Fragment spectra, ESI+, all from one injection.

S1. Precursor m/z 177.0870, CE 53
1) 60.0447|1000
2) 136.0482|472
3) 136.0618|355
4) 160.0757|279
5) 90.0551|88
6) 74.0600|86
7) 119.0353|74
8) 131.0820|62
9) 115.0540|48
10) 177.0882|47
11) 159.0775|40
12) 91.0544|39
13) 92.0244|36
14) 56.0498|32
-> The ion is C6H13N2O4+. Elutes at 748 s.
Peaks: 177.0882: precursor; 159.0775: C6H11N2O3+ loss of H2O; 131.0820: C5H11N2O2+ loss of CH2O2; 90.0551: C3H8NO2+ loss of C3H5NO2; 74.0600: C3H8NO+; 60.0447: C2H6NO+

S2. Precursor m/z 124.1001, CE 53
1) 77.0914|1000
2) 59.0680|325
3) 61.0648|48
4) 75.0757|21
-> No confident match or formula. Elutes at 649 s.

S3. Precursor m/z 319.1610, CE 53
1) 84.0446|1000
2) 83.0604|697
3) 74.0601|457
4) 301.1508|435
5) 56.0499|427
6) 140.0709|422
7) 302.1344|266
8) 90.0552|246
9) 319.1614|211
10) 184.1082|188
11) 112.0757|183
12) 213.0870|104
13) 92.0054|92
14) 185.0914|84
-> C12H23N4O6+; most likely C12H22N4O6 as [M+H]+. No structure assigned. Elutes at 742 s.
Peaks: 319.1614: precursor; 302.1344: C12H20N3O6+ loss of NH3; 301.1508: C12H21N4O5+ loss of H2O; 213.0870: C9H13N2O4+; 185.0914: C8H13N2O3+; 184.1082: C8H14N3O2+; 140.0709: C7H10NO2+; 112.0757: C6H10NO+; 90.0552: C3H8NO2+; 84.0446: C4H6NO+; 83.0604: C4H7N2+; 74.0601: C3H8NO+; 56.0499: C3H6N+
Structure candidates for C12H22N4O6 [M+H]+, most likely first: Gln-Thr-Ala, CC(NC(=O)C(NC(=O)C(N)CCC(N)=O)C(C)O)C(=O)O, p=0.44; something else, p=0.56

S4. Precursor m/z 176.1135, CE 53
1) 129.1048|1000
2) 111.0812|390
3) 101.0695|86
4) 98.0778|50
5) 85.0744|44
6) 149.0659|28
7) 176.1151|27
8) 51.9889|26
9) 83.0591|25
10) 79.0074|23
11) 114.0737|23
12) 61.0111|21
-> Not annotated. Elutes at 735 s.

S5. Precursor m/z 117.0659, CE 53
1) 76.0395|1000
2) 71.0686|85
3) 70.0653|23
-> The ion is C4H9N2O2+. Elutes at 726 s.
Peaks: 76.0395: C2H6NO2+ loss of C2H3N

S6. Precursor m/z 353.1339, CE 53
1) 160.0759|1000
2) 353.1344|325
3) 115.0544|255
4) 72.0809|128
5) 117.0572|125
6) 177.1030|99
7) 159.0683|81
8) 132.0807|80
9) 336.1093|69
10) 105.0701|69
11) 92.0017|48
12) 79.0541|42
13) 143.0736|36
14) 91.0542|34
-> C16H21N2O7+; most likely C16H20N2O7 as [M+H]+. No structure assigned. Elutes at 775 s.
Peaks: 353.1344: precursor; 177.1030: C10H13N2O+; 160.0759: C10H10NO+; 132.0807: C9H10N+; 117.0572: C8H7N+•; 115.0544: C9H7+; 105.0701: C8H9+; 79.0541: C6H7+; 72.0809: C4H10N+
Structure candidates for C16H20N2O7 [M+H]+, most likely first: Serotonin glucuronide, NCCc1c[nH]c2ccc(OC3OC(C(=O)O)C(O)C(O)C3O)cc12, p=0.25; something else, p=0.75

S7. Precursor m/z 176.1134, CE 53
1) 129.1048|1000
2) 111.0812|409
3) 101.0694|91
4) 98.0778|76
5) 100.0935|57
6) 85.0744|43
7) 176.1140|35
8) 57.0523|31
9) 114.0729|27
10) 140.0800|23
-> No annotation. Elutes at 681 s.

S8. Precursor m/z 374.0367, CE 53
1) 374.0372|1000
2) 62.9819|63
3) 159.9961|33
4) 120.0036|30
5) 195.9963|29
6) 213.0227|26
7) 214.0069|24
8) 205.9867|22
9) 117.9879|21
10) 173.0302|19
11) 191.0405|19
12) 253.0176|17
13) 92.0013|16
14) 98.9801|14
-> No confident match or formula. Elutes at 700 s.

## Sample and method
Source: Mus musculus
MS platform: Thermo Q Exactive Orbitrap
Study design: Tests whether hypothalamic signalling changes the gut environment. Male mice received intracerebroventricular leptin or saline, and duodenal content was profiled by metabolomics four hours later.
Time: 4 h after injection
Material: duodenum intestinal content
Treatment: vehicle (saline)
Run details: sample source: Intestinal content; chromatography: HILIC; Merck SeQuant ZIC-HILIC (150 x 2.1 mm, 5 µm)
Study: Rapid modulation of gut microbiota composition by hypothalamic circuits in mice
